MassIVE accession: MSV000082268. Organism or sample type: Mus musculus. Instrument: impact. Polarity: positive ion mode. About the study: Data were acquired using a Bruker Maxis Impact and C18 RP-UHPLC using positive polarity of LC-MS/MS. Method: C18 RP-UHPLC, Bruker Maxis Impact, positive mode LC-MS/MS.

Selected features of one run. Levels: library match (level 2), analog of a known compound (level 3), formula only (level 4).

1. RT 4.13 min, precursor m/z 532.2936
    (120.0810, 0.091)
    (126.0219, 0.363) [C2H8NO3S+]
    (148.0036, 0.100)
    (159.1161, 0.110) [C12H15+]
    (173.1297, 0.115)
    (197.1326, 0.093) [C15H17+]
    (199.1464, 0.125)
    (213.1647, 0.144) [C16H21+]
    (215.1416, 0.097)
    (224.0598, 0.145)
    (253.1939, 0.308) [C19H25+]
    (255.2093, 0.122)
    (293.2235, 0.117)
    (307.2405, 0.300) [C23H31+]
    (335.2354, 0.329) [C24H31O+]
    (336.2390, 0.096)
    (353.2455, 0.127)
    (460.2507, 0.338) [C26H38NO4S+ (H8O4 lost)]
    (461.2553, 0.119)
    (478.2628, 1.000) [C26H40NO5S+ (3 H2O lost)]
    (479.2648, 0.313)
    (496.2712, 0.095) [C26H42NO6S+ (2 H2O lost)]
-> C26H46NO8S+; most likely C26H45NO8S as [M+H]+. No structure assigned. Likely class: Steroids and steroid derivatives.
Structure candidates for C26H45NO8S [M+H]+, most likely first: CC(CC(O)C(=O)NCCS(=O)(=O)O)C1CCC2C3C(O)CC4CC(O)CCC4(C)C3CC(O)C12C, p=0.45 | CC(CC(O)C(=O)NCCS(=O)(=O)O)C1CC(O)C2C3C(O)CC4CC(O)CCC4(C)C3CCC12C, p=0.07 | not listed, p=0.48

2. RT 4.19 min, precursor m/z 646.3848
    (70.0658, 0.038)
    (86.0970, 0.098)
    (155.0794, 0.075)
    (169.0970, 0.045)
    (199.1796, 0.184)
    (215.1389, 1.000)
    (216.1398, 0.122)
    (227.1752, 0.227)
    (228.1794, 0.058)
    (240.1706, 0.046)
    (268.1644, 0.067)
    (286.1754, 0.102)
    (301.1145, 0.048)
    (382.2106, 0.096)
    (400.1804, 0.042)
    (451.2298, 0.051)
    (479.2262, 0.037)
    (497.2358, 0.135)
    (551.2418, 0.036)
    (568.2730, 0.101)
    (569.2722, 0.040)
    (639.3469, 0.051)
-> No annotation.

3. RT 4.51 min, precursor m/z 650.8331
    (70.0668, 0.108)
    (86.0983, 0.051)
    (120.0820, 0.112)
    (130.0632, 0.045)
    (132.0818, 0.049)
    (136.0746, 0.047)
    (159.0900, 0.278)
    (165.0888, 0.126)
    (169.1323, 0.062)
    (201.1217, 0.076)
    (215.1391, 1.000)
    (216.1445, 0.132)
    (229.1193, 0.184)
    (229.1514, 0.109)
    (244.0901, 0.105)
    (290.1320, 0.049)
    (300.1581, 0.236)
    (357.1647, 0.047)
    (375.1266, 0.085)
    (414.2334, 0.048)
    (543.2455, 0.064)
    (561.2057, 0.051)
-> No annotation.

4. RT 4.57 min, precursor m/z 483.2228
    (141.0174, 0.032)
    (151.0751, 1.000) [C9H11O2+]
    (152.0781, 0.123)
    (175.0753, 0.110) [C11H11O2+]
    (177.0917, 0.042) [C11H13O2+]
    (191.1064, 0.221) [C12H15O2+]
    (217.0851, 0.069) [C13H13O3+]
    (247.0962, 0.040)
    (261.1848, 0.033)
    (271.1689, 0.061) [C18H23O2+]
    (289.1792, 0.140) [C18H25O3+]
    (290.1829, 0.036)
    (372.1918, 0.041)
-> C24H35O10+; most likely C24H34O10 as [M+H]+. No structure assigned.

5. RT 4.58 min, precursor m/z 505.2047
    (120.0784, 0.032)
    (136.0730, 0.030)
    (151.0756, 0.079) [C9H11O2+]
    (162.9990, 0.031)
    (199.0227, 0.064) [C8H7O6+]
    (266.1686, 0.061)
    (329.1716, 1.000) [C18H26NaO4+]
    (330.1749, 0.156)
    (355.2643, 0.071)
    (363.1523, 0.061)
    (505.2034, 0.423) [precursor]
-> C24H34NaO10+; most likely C24H34O10 as [M+Na]+. No structure assigned.

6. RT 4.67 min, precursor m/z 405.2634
    (145.1015, 0.153) [C11H13+]
    (147.1150, 0.118)
    (157.1017, 0.183) [C12H13+]
    (159.1163, 0.188) [C12H15+]
    (163.1128, 0.116)
    (183.1166, 0.195) [C14H15+]
    (185.1315, 0.159) [C14H17+]
    (195.1162, 0.272) [C15H15+]
    (197.1314, 0.223) [C15H17+]
    (209.1333, 0.219) [C16H17+]
    (211.1478, 0.197) [C16H19+]
    (243.1379, 0.216) [C16H19O2+]
    (305.2238, 0.543)
    (306.2295, 0.174)
    (311.1998, 0.124) [C21H27O2+ (C3H10O3 lost)]
    (323.2369, 0.570) [C23H31O+ (CH6O4 lost)]
    (324.2401, 0.153)
    (333.2225, 0.255) [C24H29O+ (H8O4 lost)]
    (351.2311, 1.000) [C24H31O2+ (3 H2O lost)]
    (352.2344, 0.221)
    (369.2432, 0.536) [C24H33O3+ (2 H2O lost)]
    (370.2469, 0.129)
-> [M+H]+, C24H36O5, CC(CCC(=O)O)C1CCC2C3C(=O)CC4CC(O)CCC4(C)C3CC(=O)C12C, 3a-7,12-diketo-cholanic-acid [level 2]. Compound class: Lipids and lipid-like molecules / Steroids and steroid derivatives.

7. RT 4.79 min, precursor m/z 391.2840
    (105.0711, 0.146)
    (107.0846, 0.131) [C8H11+]
    (121.1017, 0.193) [C9H13+]
    (131.0863, 0.156) [C10H11+]
    (133.1015, 0.240) [C10H13+]
    (135.1169, 0.229) [C10H15+]
    (145.1001, 0.224) [C11H13+]
    (147.1165, 0.415)
    (149.1328, 0.143) [C11H17+]
    (159.1169, 0.627) [C12H15+]
    (161.1321, 0.371) [C12H17+]
    (173.1330, 0.201) [C13H17+]
    (177.1269, 0.145) [C12H17O+]
    (185.1329, 0.159) [C14H17+]
    (195.1382, 0.182) [C12H19O2+]
    (199.1483, 0.193) [C15H19+]
    (207.1384, 0.140) [C13H19O2+]
    (213.1635, 0.162) [C16H21+]
    (337.2528, 0.152) [C24H33O+ (3 H2O lost)]
    (355.2638, 1.000) [C24H35O2+ (2 H2O lost)]
    (356.2660, 0.240)
    (373.2758, 0.117)
-> C24H39O4+; most likely C24H38O4 as [M+H]+. No structure assigned. Likely class: Steroids and steroid derivatives.
Structure candidates, most likely first: CC(CCC(=O)O)C1CCC2C3CC(=O)C4CC(O)CCC4(C)C3CCC12C as [M+H]+, p=0.16 | 3beta,7beta-Dihydroxychol-5-en-24-oic Acid, CC(CCC(=O)O)C1CCC2C3C(O)C=C4CC(O)CCC4(C)C3CCC12C as [M+H]+, p=0.06 | Muricholic acid, CC(CCC(=O)O)C1CCC2C3C(O)C(O)C4CC(O)CCC4(C)C3CCC12C as [M+H-H2O]+, p=0.04 | 12alpha-hydroxy-3-oxo-5beta-cholan-24-oate, CC(CCC(=O)O)C1CCC2C3CCC4CC(=O)CCC4(C)C3CC(O)C12C as [M+H]+, p=0.04 | not listed, p=0.70

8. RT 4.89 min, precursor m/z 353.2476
    (143.0855, 0.986) [C11H11+]
    (145.1007, 1.000) [C11H13+]
    (157.1009, 0.815) [C12H13+]
    (169.1011, 0.536) [C13H13+]
    (170.1072, 0.338)
    (171.1168, 0.511) [C13H15+]
    (183.1163, 0.658) [C14H15+]
    (185.1322, 0.672) [C14H17+]
    (197.1310, 0.410)
    (199.1473, 0.448) [C15H19+]
    (209.1317, 0.674) [C16H17+]
    (225.1635, 0.689) [C17H21+]
    (227.1427, 0.575) [C16H19O+]
    (235.1474, 0.897) [C18H19+]
    (245.1538, 0.832) [C16H21O2+]
    (253.1574, 0.657) [C18H21O+]
    (271.1690, 0.677) [C18H23O2+ (C6H10 lost)]
    (285.1841, 0.360) [C19H25O2+ (C5H8 lost)]
    (297.1852, 0.842) [C20H25O2+ (C4H8 lost)]
    (317.2262, 0.512) [C24H29+ (2 H2O lost)]
    (335.2369, 0.582) [C24H31O+ (H2O lost)]
    (353.2481, 0.612) [precursor]
-> Ion formula C24H33O2+; adduct and structure open. Likely class: Steroids and steroid derivatives. May be an in-source fragment.

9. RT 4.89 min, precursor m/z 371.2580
    (133.1006, 0.145) [C10H13+]
    (143.0846, 0.126) [C11H11+]
    (145.1006, 0.190) [C11H13+]
    (155.0833, 0.125)
    (157.1012, 0.237) [C12H13+]
    (159.1165, 0.213) [C12H15+]
    (169.1007, 0.197) [C13H13+]
    (183.1174, 0.175) [C14H15+]
    (185.1324, 0.144) [C14H17+]
    (197.1314, 0.334) [C15H17+]
    (199.1475, 0.196) [C15H19+]
    (209.1332, 0.142) [C16H17+]
    (211.1477, 0.252) [C16H19+]
    (227.1425, 0.286) [C16H19O+]
    (241.1583, 0.154) [C17H21O+]
    (281.1899, 0.146) [C20H25O+ (C4H10O2 lost)]
    (317.2254, 0.245) [C24H29+ (3 H2O lost)]
    (335.2370, 0.709) [C24H31O+ (2 H2O lost)]
    (336.2388, 0.140)
    (353.2466, 1.000) [C24H33O2+ (H2O lost)]
    (354.2488, 0.205)
    (371.2570, 0.312) [precursor]
-> Ion formula C24H35O3+; adduct and structure open. Likely class: Steroids and steroid derivatives. May be an in-source fragment.

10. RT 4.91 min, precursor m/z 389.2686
    (133.1006, 0.253) [C10H13+]
    (143.0853, 0.194) [C11H11+]
    (145.1006, 0.370) [C11H13+]
    (147.1169, 0.201)
    (157.1009, 0.281) [C12H13+]
    (159.1155, 0.205)
    (171.1172, 0.189) [C13H15+]
    (183.1163, 0.223) [C14H15+]
    (185.1318, 0.210) [C14H17+]
    (197.1319, 0.316) [C15H17+]
    (199.1470, 0.247)
    (209.1327, 0.231) [C16H17+]
    (225.1632, 0.242) [C17H21+]
    (227.1431, 0.250) [C16H19O+]
    (243.1382, 0.331) [C16H19O2+]
    (245.1532, 0.230) [C16H21O2+]
    (307.2423, 0.194) [C23H31+ (CH6O4 lost)]
    (317.2250, 0.332) [C24H29+ (H8O4 lost)]
    (335.2361, 0.747) [C24H31O+ (3 H2O lost)]
    (353.2476, 1.000) [C24H33O2+ (2 H2O lost)]
    (354.2496, 0.235)
    (371.2564, 0.260) [C24H35O3+ (H2O lost)]
-> Ion formula C24H37O4+; adduct and structure open. Likely class: Steroids and steroid derivatives.

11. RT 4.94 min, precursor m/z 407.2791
    (143.0852, 0.143) [C11H11+]
    (145.0996, 0.304)
    (147.1169, 0.189)
    (157.1009, 0.203) [C12H13+]
    (159.1156, 0.271)
    (183.1156, 0.132)
    (185.1313, 0.146)
    (197.1329, 0.359) [C15H17+]
    (199.1481, 0.244) [C15H19+]
    (213.1637, 0.682) [C16H21+]
    (225.1624, 0.168)
    (243.1375, 0.824)
    (244.1417, 0.146)
    (245.1536, 0.177) [C16H21O2+]
    (271.1667, 0.180)
    (307.2420, 0.771) [C23H31+]
    (308.2478, 0.182)
    (325.2513, 0.150) [C23H33O+ (CH6O4 lost)]
    (335.2363, 0.508) [C24H31O+ (H8O4 lost)]
    (353.2469, 1.000) [C24H33O2+ (3 H2O lost)]
    (354.2498, 0.376)
    (371.2578, 0.248) [C24H35O3+ (2 H2O lost)]
-> [M+H]+ of 3-alpha-7-beta-12-keto (C24H38O5); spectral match. CC(CCC(=O)O)C1CCC2C3C(O)CC4CC(O)CCC4(C)C3CC(=O)C12C. Compound class: Lipids and lipid-like molecules > Steroids and steroid derivatives.

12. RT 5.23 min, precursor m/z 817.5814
    (337.2526, 0.040)
    (355.2631, 1.000) [C24H35O2+]
    (356.2664, 0.274)
    (357.2698, 0.034)
    (373.2737, 0.587) [C24H37O3+]
    (374.2771, 0.168)
-> Ion formula C48H81O10+; adduct and structure open. Likely class: Steroids and steroid derivatives.
Structure candidates for C24H40O5 [2M+H]+, most likely first: cholic acid, CC(CCC(=O)O)C1CCC2C3C(O)CC4CC(O)CCC4(C)C3CC(O)C12C, p=0.30 | not listed, p=0.70

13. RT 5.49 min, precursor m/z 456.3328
    (81.0713, 0.053)
    (85.0290, 0.122) [C4H5O2+]
    (110.0711, 0.057)
    (121.1016, 0.073) [C9H13+]
    (135.1154, 0.096)
    (144.1018, 0.174) [C7H14NO2+]
    (147.1134, 0.050)
    (151.1102, 0.042)
    (159.1195, 0.044)
    (161.1326, 0.042) [C12H17+]
    (163.1477, 0.043) [C12H19+]
    (165.1272, 0.062) [C11H17O+]
    (175.1501, 0.046)
    (242.2017, 0.041) [C18H26+•]
    (249.2196, 0.050)
    (259.2044, 0.051)
    (277.2166, 0.300) [C18H29O2+]
    (278.2169, 0.058)
    (333.1696, 0.056)
    (361.2365, 0.098) [C22H33O4+ (C3H13NO2 lost)]
    (379.2452, 0.086)
    (456.3318, 1.000) [precursor]
-> Level 3: CAR 18:2;O2 | C25H45NO6 | [M+H]+.

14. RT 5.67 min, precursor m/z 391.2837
    (107.0855, 0.124) [C8H11+]
    (119.0857, 0.094) [C9H11+]
    (121.1006, 0.105) [C9H13+]
    (133.1021, 0.113) [C10H13+]
    (135.1185, 0.100)
    (145.1006, 0.530) [C11H13+]
    (147.1177, 0.146)
    (149.1303, 0.194)
    (159.1159, 0.134) [C12H15+]
    (161.1349, 0.107)
    (185.1316, 0.095) [C14H17+]
    (187.1494, 0.120)
    (199.1481, 0.246) [C15H19+]
    (201.1617, 0.228)
    (213.1628, 0.144) [C16H21+]
    (215.1800, 0.144) [C16H23+]
    (227.1789, 0.125) [C17H23+]
    (309.2562, 1.000) [C23H33+ (CH6O4 lost)]
    (310.2619, 0.192)
    (337.2526, 0.252) [C24H33O+ (3 H2O lost)]
    (355.2641, 0.533) [C24H35O2+ (2 H2O lost)]
    (356.2675, 0.139)
-> 12-Ketolithocholic acid, C24H38O4, [M+H]+, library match (level 2). SMILES CC(CCC(=O)O)C1CCC2C3CCC4CC(O)CCC4(C)C3CC(=O)C12C. Compound class: Lipids and lipid-like molecules / Steroids and steroid derivatives.

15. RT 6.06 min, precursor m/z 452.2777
    (109.1006, 0.034)
    (135.1192, 0.058)
    (149.1324, 0.030)
    (173.0204, 0.036)
    (237.2221, 0.041) [C16H29O+]
    (280.2627, 0.190) [C18H34NO+]
    (311.2583, 1.000) [C19H35O3+]
    (312.2614, 0.261)
    (313.2623, 0.033)
-> LPE 16:1, C21H42NO7P, [M+H]+; lysophosphatidylethanolamine by its class-specific fragments.

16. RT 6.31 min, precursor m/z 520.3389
    (104.1068, 0.234) [C5H14NO+]
    (125.0007, 0.050) [C2H6O4P+]
    (184.0735, 1.000) [C5H15NO4P+]
    (185.0728, 0.067)
    (258.1126, 0.036)
    (337.2737, 0.064) [C21H37O3+]
    (338.2767, 0.039)
    (502.3286, 0.031)
    (520.3394, 0.284) [precursor]
-> Lipid: LPC 18:2 (C26H50NO7P, [M+H]+). The chain is known only by its carbons and double bonds.

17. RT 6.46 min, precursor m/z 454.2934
    (155.0109, 0.043) [C3H8O5P+]
    (239.2371, 0.032)
    (282.2791, 0.176) [C18H36NO+]
    (283.2814, 0.031)
    (313.2736, 1.000) [C19H37O3+]
    (314.2763, 0.206)
-> Lipid: LPE 16:0 (C21H44NO7P, [M+H]+).

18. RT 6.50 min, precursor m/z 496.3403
    (104.1070, 0.227) [C5H14NO+]
    (124.9977, 0.048)
    (184.0727, 1.000) [C5H15NO4P+]
    (185.0684, 0.048)
    (313.2766, 0.058)
    (478.3290, 0.059) [C24H49NO6P+ (H2O lost)]
    (496.3436, 0.198) [precursor]
-> Fragments are those of a lysophosphatidylcholine. Mass fits LPC 16:0, C24H50NO7P, as [M+H]+.

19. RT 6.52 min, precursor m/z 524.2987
    (88.0408, 0.070)
    (98.9849, 0.067) [H4O4P+]
    (106.0501, 0.040) [C3H8NO3+]
    (121.1006, 0.043) [C9H13+]
    (155.0102, 0.120) [C3H8O5P+]
    (173.0207, 0.088) [C3H10O6P+]
    (265.2529, 0.063) [C18H33O+]
    (339.2896, 1.000) [C21H39O3+]
    (340.2920, 0.260)
    (352.2835, 0.111) [C21H38NO3+]
-> C24H46NO9P, [M+H]+: LPS 18:1 or an isomer (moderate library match). Double-bond position and branching are not determined. Belongs to lysophosphatidylserine.

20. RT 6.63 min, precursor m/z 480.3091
    (155.0106, 0.045) [C3H8O5P+]
    (265.2527, 0.038)
    (308.2959, 0.190) [C20H38NO+]
    (309.2979, 0.039)
    (339.2892, 1.000) [C21H39O3+]
    (340.2924, 0.272)
-> Lipid: LPE 18:1 (C23H46NO7P, [M+H]+).

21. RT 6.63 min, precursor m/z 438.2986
    (155.0099, 0.060) [C3H8O5P+]
    (266.2838, 1.000) [C18H36N+]
    (267.2872, 0.185)
    (284.2940, 0.252) [C18H38NO+]
    (285.2977, 0.067)
    (364.2594, 0.057) [C18H39NO4P+ (C3H6O2 lost)]
    (420.2869, 0.040) [C21H43NO5P+ (H2O lost)]
    (438.2986, 0.098) [precursor]
-> C21H44NO6P, seen as [M+H]+: LPE O-16:1. Class: ether lysophosphatidylethanolamine.

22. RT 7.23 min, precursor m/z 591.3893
    (141.0182, 0.049) [C6H5O4+]
    (151.0749, 1.000) [C9H11O2+]
    (152.0786, 0.093)
    (175.0751, 0.223) [C11H11O2+]
    (177.0905, 0.040)
    (191.1070, 0.310) [C12H15O2+]
    (192.1092, 0.033)
    (205.1223, 0.100) [C13H17O2+]
    (216.0782, 0.033)
    (217.0856, 0.093) [C13H13O3+]
    (247.0943, 0.047)
    (291.0852, 0.063) [C15H15O6+]
    (415.3556, 0.032)
    (480.3609, 0.132) [C32H48O3+•]
    (481.3624, 0.037)
-> Ion formula C34H55O8+; adduct and structure open. Likely class: Prenol lipids.

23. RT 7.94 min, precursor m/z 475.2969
    (251.0469, 1.000) [C12H12O4P+]
    (252.0475, 0.089)
    (307.1074, 0.933)
    (308.1138, 0.178)
    (313.2033, 0.044)
    (363.1711, 0.880) [C20H28O4P+]
    (364.1768, 0.216)
    (419.2350, 0.062) [C24H36O4P+ (C4H8 lost)]
-> C28H44O4P+; most likely C28H43O4P as [M+H]+. No structure assigned. Likely class: Organic phosphoric acids and derivatives.
Structure candidates for C28H43O4P [M+H]+, most likely first: bis(2,4-ditert-butylphenyl) hydrogen phosphate, CC(C)(C)c1ccc(OP(=O)(O)Oc2ccc(C(C)(C)C)cc2C(C)(C)C)c(C(C)(C)C)c1, p=0.30 | bis(2,6-ditert-butylphenyl) hydrogen phosphate, CC(C)(C)c1cccc(C(C)(C)C)c1OP(=O)(O)Oc1c(C(C)(C)C)cccc1C(C)(C)C, p=0.07 | CC(C)(C)CC(C)(C)c1ccc(OP(=O)(O)Oc2ccc(C(C)(C)CC(C)(C)C)cc2)cc1, p=0.04 | bis(3,5-ditert-butylphenyl) hydrogen phosphate, CC(C)(C)c1cc(OP(=O)(O)Oc2cc(C(C)(C)C)cc(C(C)(C)C)c2)cc(C(C)(C)C)c1, p=0.03 | not listed, p=0.56

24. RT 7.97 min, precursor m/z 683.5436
    (231.1434, 0.031)
    (350.2578, 0.110)
    (350.7604, 0.044)
    (353.2663, 1.000) [C19H38NaO4+]
    (354.2691, 0.203)
    (355.2705, 0.030)
-> Ion formula C38H76NaO8+; adduct and structure open.

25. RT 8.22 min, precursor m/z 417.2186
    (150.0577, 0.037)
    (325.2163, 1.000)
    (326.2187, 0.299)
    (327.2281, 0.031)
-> Unknown.

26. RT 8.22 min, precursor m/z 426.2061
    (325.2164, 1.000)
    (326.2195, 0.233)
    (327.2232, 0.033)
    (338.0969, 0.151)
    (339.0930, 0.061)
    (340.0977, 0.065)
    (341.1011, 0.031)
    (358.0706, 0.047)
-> No annotation.

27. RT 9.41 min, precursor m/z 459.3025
    (159.0200, 0.070) [C6H8O3P+]
    (235.0521, 0.646) [C12H12O3P+]
    (236.0562, 0.118)
    (291.1152, 0.914) [C16H20O3P+]
    (292.1171, 0.220)
    (347.1767, 1.000) [C20H28O3P+]
    (348.1776, 0.205)
    (403.2390, 0.085) [C24H36O3P+ (C4H8 lost)]
    (404.2407, 0.039)
-> C28H44O3P+; most likely C28H43O3P as [M+H]+. No structure assigned. Likely class: Benzene and substituted derivatives.
Structure candidates for C28H43O3P [M+H]+, most likely first: bis(2,4-ditert-butylphenyl) hydrogen phosphite, CC(C)(C)c1ccc(OP(O)Oc2ccc(C(C)(C)C)cc2C(C)(C)C)c(C(C)(C)C)c1, p=0.49 | bis(3,5-ditert-butylphenyl) hydrogen phosphite, CC(C)(C)c1cc(OP(O)Oc2cc(C(C)(C)C)cc(C(C)(C)C)c2)cc(C(C)(C)C)c1, p=0.03 | bis(3,4-ditert-butylphenyl) hydrogen phosphite, CC(C)(C)c1ccc(OP(O)Oc2ccc(C(C)(C)C)c(C(C)(C)C)c2)cc1C(C)(C)C, p=0.03 | not listed, p=0.45
